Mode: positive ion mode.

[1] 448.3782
> 81.0700/15 (C6H9+)
> 85.0649/30 (C5H9O+)
> 95.0855/10 (C7H11+)
> 109.1012/12 (C8H13+)
> 133.1011/10 (C10H13+)
> 149.0960/9 (C10H13O+)
> 166.1228/9 (C10H16NO+)
> 168.1384/100 (C10H18NO+)
> 170.1538/8 (C10H20NO+)
> 186.1489/92 (C10H20NO2+)
> 199.1329/79 (C11H19O3+)
> 412.3573/10 (C28H46NO+ (2 H2O lost))
> 430.3687/17 (C28H48NO2+ (H2O lost))
> 448.3806/28 (precursor)
What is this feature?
Tentative composition C28H50NO3+. Estimated probability 0.75. RT 678 s.

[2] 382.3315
> 81.0699/6 (C6H9+)
> 89.0598/8
> 95.0855/5 (C7H11+)
> 126.0915/4 (C7H12NO+)
> 182.1541/100 (C11H20NO+)
> 200.1646/85 (C11H22NO2+)
> 309.2245/6
What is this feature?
Likely formula C23H43NO3 ([M+H]+, ion C23H44NO3+). Estimated probability 0.96. RT 658 s.

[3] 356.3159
> 81.0700/27 (C6H9+)
> 83.0856/27 (C6H11+)
> 95.0855/62 (C7H11+)
> 97.1012/29 (C7H13+)
> 109.1012/57 (C8H13+)
> 127.1117/55 (C8H15O+)
> 175.1481/76 (C13H19+)
> 177.1638/23 (C13H21+)
> 193.1586/48 (C13H21O+)
> 195.1743/19 (C13H23O+)
> 211.1692/23 (C13H23O2+)
> 212.2009/99 (C13H26NO+)
> 228.1959/100 (C13H26NO2+)
> 356.3184/19 (precursor)
Identity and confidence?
Ion formula C21H42NO3+; adduct and structure open. Estimated probability 0.94. RT 664 s.

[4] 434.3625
> 81.0700/7 (C6H9+)
> 93.0699/5 (C7H9+)
> 95.0855/8 (C7H11+)
> 109.1012/19 (C8H13+)
> 119.0855/5 (C9H11+)
> 137.0961/6
> 154.1226/82 (C9H16NO+)
> 156.1383/11
> 172.1332/100 (C9H18NO2+)
> 199.1327/9
> 213.1480/6
> 398.3419/12
> 416.3523/17
> 434.3629/33 (precursor)
Best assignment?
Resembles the [M+H]+ spectrum of FA 18:2 amide of gamma-aminobutyric acid (m/z 366.3003); the precursor differs by +C5H8. That gives C27H47NO3 ([M+H]+). The scaffold is a hypothesis. RT 672 s.

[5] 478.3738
> 75.0444/10 (C3H7O2+)
> 103.0754/10 (C5H11O2+)
> 109.1012/15 (C8H13+)
> 121.0860/7 (C5H13O3+)
> 139.1118/8 (C9H15O+)
> 155.1067/6 (C9H15O2+)
> 173.1174/6 (C9H17O3+)
> 183.1382/6 (C11H19O2+)
> 199.1329/100 (C11H19O3+)
> 201.1486/5 (C11H21O3+)
> 213.1485/6 (C12H21O3+)
> 229.1436/17 (C12H21O4+)
> 273.1697/20
> 385.2951/16 (C22H41O5+ (C3H11NO2 lost))
Annotation?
Likely formula C25H48O7 ([M+NH4]+, ion C25H52NO7+). Estimated probability 0.93. RT 674 s.

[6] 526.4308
> 85.1014/7 (C6H13+)
> 89.0598/100
> 95.0492/6 (C6H7O+)
> 133.0859/70
> 177.1122/16
> 196.1698/7 (C12H22NO+)
> 198.9939/8
> 200.1648/7 (C11H22NO2+)
> 201.1674/5
> 238.9890/20
> 265.1224/17
> 297.1488/10
> 327.2014/27 (C14H31O8+)
> 477.1260/7
What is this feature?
Likely formula C27H56O8 ([M+NH4]+, ion C27H60NO8+). Likely class: Organooxygen compounds. Estimated probability 0.91. RT 672 s.
Candidates for C27H56O8 [M+NH4]+, with the chance of each: CCCCCCCCCCCCCOCCOCCOCCOCCOCCOCCOCCO (19%); CCCCCCCCCCCC(C)OCCOCCOCCOCCOCCOCCOCCO (in silico) (10%); other (71%)

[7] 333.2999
> 81.0700/5 (C6H9+)
> 85.1013/48 (C6H13+)
> 89.0598/100
> 95.0855/5 (C7H11+)
> 107.0703/5 (C4H11O3+)
> 109.1012/4 (C8H13+)
> 121.1011/4 (C9H13+)
> 133.0859/24
> 151.0966/56 (C6H15O4+)
> 161.1327/5 (C12H17+)
> 173.1322/4
> 187.1481/5
> 227.1794/4
> 283.2423/18
What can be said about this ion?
Ion formula C19H41O4+; adduct and structure open. Likely class: Organooxygen compounds. Possibly formed in the source. Estimated probability 1.00. RT 659 s.

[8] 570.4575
> 87.0441/4 (C4H7O2+)
> 89.0598/100 (C4H9O2+)
> 133.0860/62 (C6H13O3+)
> 177.1122/15 (C8H17O4+)
> 371.2278/21 (C16H35O9+)
Annotation?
Likely formula C29H60O9 ([M+NH4]+, ion C29H64NO9+). Likely class: Organooxygen compounds. Estimated probability 0.96. RT 666 s.
Candidates for C29H60O9 [M+NH4]+, with the chance of each: CCCCCCCCCCCC(C)OCCOCCOCCOCCOCCOCCOCCOCCO (26%); CCCCCCCCCCCCCOCCOCCOCCOCCOCCOCCOCCOCCO (14%); CCCCCCCCCCC(CC)OCCOCCOCCOCCOCCOCCOCCOCCO (in silico) (4%); CCCCCCC(CCCCCC)OCCOCCOCCOCCOCCOCCOCCOCCO (in silico) (3%); other (53%)

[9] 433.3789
> 81.0701/4 (C6H9+)
> 95.0855/6 (C7H11+)
> 109.1014/11 (C8H13+)
> 154.1227/100 (C9H16NO+)
> 171.1493/59 (C9H19N2O+)
> 199.1330/7
> 200.1361/5
> 416.3531/4 (C27H46NO2+ (NH3 lost))
> 433.3782/13 (precursor)
What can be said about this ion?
Ion formula C27H49N2O2+; adduct and structure open. Estimated probability 0.99. RT 664 s.

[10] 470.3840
> 75.0445/15 (C3H7O2+)
> 81.0703/14 (C6H9+)
> 85.0765/13
> 93.0548/41 (C3H9O3+)
> 95.0492/100 (C6H7O+)
> 95.0858/14 (C7H11+)
> 97.0651/13 (C6H9O+)
> 109.1015/21 (C8H13+)
> 119.0862/14 (C9H11+)
> 121.1010/29 (C9H13+)
> 145.1017/15 (C11H13+)
> 185.1324/17 (C14H17+)
> 203.1433/42 (C14H19O+)
> 221.1536/54 (C14H21O2+)
Identity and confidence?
Ion formula C27H52NO5+; adduct and structure open. Estimated probability 0.91. RT 670 s.

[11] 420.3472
> 81.0701/11 (C6H9+)
> 95.0856/19 (C7H11+)
> 97.1012/10 (C7H13+)
> 99.0804/9 (C6H11O+)
> 103.0752/13 (C5H11O2+)
> 109.1013/10 (C8H13+)
> 140.1070/59 (C8H14NO+)
> 142.1227/8 (C8H16NO+)
> 158.1177/50 (C8H16NO2+)
> 183.1381/13 (C11H19O2+)
> 199.1329/100 (C11H19O3+)
> 327.2537/12
> 402.3368/9 (C26H44NO2+ (H2O lost))
> 420.3500/27 (precursor)
Identity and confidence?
Ion formula C26H46NO3+; adduct and structure open. Estimated probability 1.00. RT 667 s.

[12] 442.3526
> 75.0443/21 (C3H7O2+)
> 93.0547/47 (C3H9O3+)
> 95.0492/100 (C6H7O+)
> 97.0648/11 (C6H9O+)
> 113.0597/20 (C6H9O2+)
> 119.0856/10 (C9H11+)
> 121.1012/24 (C9H13+)
> 145.1013/9 (C11H13+)
> 161.1325/10 (C12H17+)
> 185.1326/14 (C14H17+)
> 187.0967/8 (C9H15O4+)
> 203.1431/29 (C14H19O+)
> 205.1801/13 (C11H25O3+)
> 221.1539/37 (C14H21O2+)
Which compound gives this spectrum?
Likely formula C25H44O5 ([M+NH4]+, ion C25H48NO5+). Estimated probability 0.94. RT 670 s.

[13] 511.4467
> 95.0854/5 (C7H11+)
> 109.1013/12 (C8H13+)
> 154.1227/47 (C9H16NO+)
> 172.1332/100 (C9H18NO2+)
> 200.1642/4 (C11H22NO2+)
> 398.3420/6 (C27H44NO+)
> 416.3523/15 (C27H46NO2+ (C3H13NO2 lost))
> 434.3629/13 (C27H48NO3+ (C3H11NO lost))
Which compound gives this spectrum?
Ion formula C30H59N2O4+; adduct and structure open. Estimated probability 0.91. RT 673 s.

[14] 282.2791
> 81.0700/37 (C6H9+)
> 83.0856/56 (C6H11+)
> 95.0855/43 (C7H11+)
> 97.1012/59 (C7H13+)
> 100.0757/21 (C5H10NO+)
> 109.1012/26 (C8H13+)
> 111.1168/28 (C8H15+)
> 114.0914/24 (C6H12NO+)
> 121.1012/30 (C9H13+)
> 135.1168/38 (C10H15+)
> 149.1326/27 (C11H17+)
> 247.2421/45 (C18H31+ (H2O + NH3 lost))
> 265.2527/36 (C18H33O+ (NH3 lost))
> 282.2792/100 (precursor)
Identity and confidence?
Ion formula C18H36NO+; adduct and structure open. Likely class: Fatty Acyls. Possibly formed in the source. Estimated probability 1.00. RT 676 s.

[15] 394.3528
> 85.1013/46 (C6H13+)
> 89.0597/100
> 107.0702/6 (C4H11O3+)
> 133.0859/55
> 151.0965/8 (C6H15O4+)
> 177.1121/12
> 195.1227/88 (C8H19O5+)
> 377.3262/60 (C21H45O5+ (NH3 lost))
> 394.3478/9
What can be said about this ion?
Likely formula C21H44O5 ([M+NH4]+, ion C21H48NO5+). Likely class: Organooxygen compounds. Estimated probability 0.99. RT 656 s.
Candidates for C21H44O5 [M+NH4]+, with the chance of each: 2-[2-[2-(2-tridecoxyethoxy)ethoxy]ethoxy]ethanol, CCCCCCCCCCCCCOCCOCCOCCOCCO (39%); 2-[2-[2-[2-(11-methyldodecoxy)ethoxy]ethoxy]ethoxy]ethanol, CC(C)CCCCCCCCCCOCCOCCOCCOCCO (11%); CCCCCCCCCC(C)CCOCCOCCOCCOCCO (in silico) (3%); other (47%)

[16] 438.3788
> 85.1013/33 (C6H13+)
> 89.0598/100
> 133.0859/74
> 151.0965/6 (C6H15O4+)
> 177.1122/12
> 195.1227/5 (C8H19O5+)
> 239.1488/45 (C10H23O6+)
> 421.3525/34 (C23H49O6+ (NH3 lost))
Identity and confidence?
Likely formula C23H48O6 ([M+NH4]+, ion C23H52NO6+). Likely class: Organooxygen compounds. Estimated probability 0.99. RT 656 s.
Candidates for C23H48O6 [M+NH4]+, with the chance of each: 2-[2-[2-[2-(2-tridecoxyethoxy)ethoxy]ethoxy]ethoxy]ethanol, CCCCCCCCCCCCCOCCOCCOCCOCCOCCO (30%); other (70%)

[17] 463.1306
> 91.0575/17 (C4H11S+)
> 149.0451/11
> 167.0555/17
> 223.0638/58
> 225.0431/57
> 227.0221/12
> 268.9796/6
> 281.0511/14
> 283.0302/10
> 285.0096/12
> 297.0824/5 (C20H10FN2+)
> 299.0620/100 (C16H9F2N2O2+)
> 355.0701/20 (C19H10F3N2O2+)
> 463.1299/6 (precursor)
Which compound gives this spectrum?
Level 2: C23H25F3N2O5S | [M+H-2H2O]+ | CC1CN(c2ccc(OC(F)(F)F)cc2)CC(C)N1S(=O)(=O)c1cccc2c1CC(C(=O)O)C2. RT 659 s.

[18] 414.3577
> 75.0444/11 (C3H7O2+)
> 81.0701/12 (C6H9+)
> 83.0856/9 (C6H11+)
> 95.0856/23 (C7H11+)
> 97.1014/8 (C7H13+)
> 109.1013/17 (C8H13+)
> 133.1013/12 (C10H13+)
> 147.1171/6 (C11H15+)
> 175.1483/32 (C13H19+)
> 193.1590/18 (C13H21O+)
> 210.1854/100 (C13H24NO+)
> 211.1696/9 (C13H23O2+)
> 212.2008/11 (C13H26NO+)
> 228.1961/46 (C13H26NO2+)
Best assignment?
Tentative composition C24H48NO4+. Estimated probability 0.85. RT 676 s.

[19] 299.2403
> 77.0058/6 (C2H5OS+)
> 81.0701/11 (C6H9+)
> 83.0856/11 (C6H11+)
> 91.0212/3 (C3H7OS+)
> 95.0855/14 (C7H11+)
> 97.1012/12 (C7H13+)
> 109.1013/14 (C8H13+)
> 111.1169/6 (C8H15+)
> 119.0527/2 (C5H11OS+)
> 123.1168/10 (C9H15+)
> 137.1325/5 (C10H17+)
> 151.1486/2 (C11H19+)
> 161.0991/3 (C8H17OS+)
> 299.2404/100 (precursor)
What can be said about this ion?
Likely formula C18H34OS ([M+H]+, ion C18H35OS+). Estimated probability 0.91. RT 663 s.

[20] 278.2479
> 79.0544/22 (C6H7+)
> 81.0701/98 (C6H9+)
> 93.0699/37 (C7H9+)
> 95.0856/100 (C7H11+)
> 107.0855/32 (C8H11+)
> 109.1012/51 (C8H13+)
> 121.1012/37 (C9H13+)
> 123.1168/29 (C9H15+)
> 135.1168/32 (C10H15+)
> 149.1326/26 (C11H17+)
> 163.1482/27 (C12H19+)
> 243.2109/47 (C18H27+ (H2O + NH3 lost))
> 261.2214/64 (C18H29O+ (NH3 lost))
> 278.2477/35 (precursor)
What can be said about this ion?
Ion formula C18H32NO+; adduct and structure open. Estimated probability 0.96. RT 655 s.

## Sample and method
Source given for the study: environmental samples
Mass spectrometer: Q Exactive
Study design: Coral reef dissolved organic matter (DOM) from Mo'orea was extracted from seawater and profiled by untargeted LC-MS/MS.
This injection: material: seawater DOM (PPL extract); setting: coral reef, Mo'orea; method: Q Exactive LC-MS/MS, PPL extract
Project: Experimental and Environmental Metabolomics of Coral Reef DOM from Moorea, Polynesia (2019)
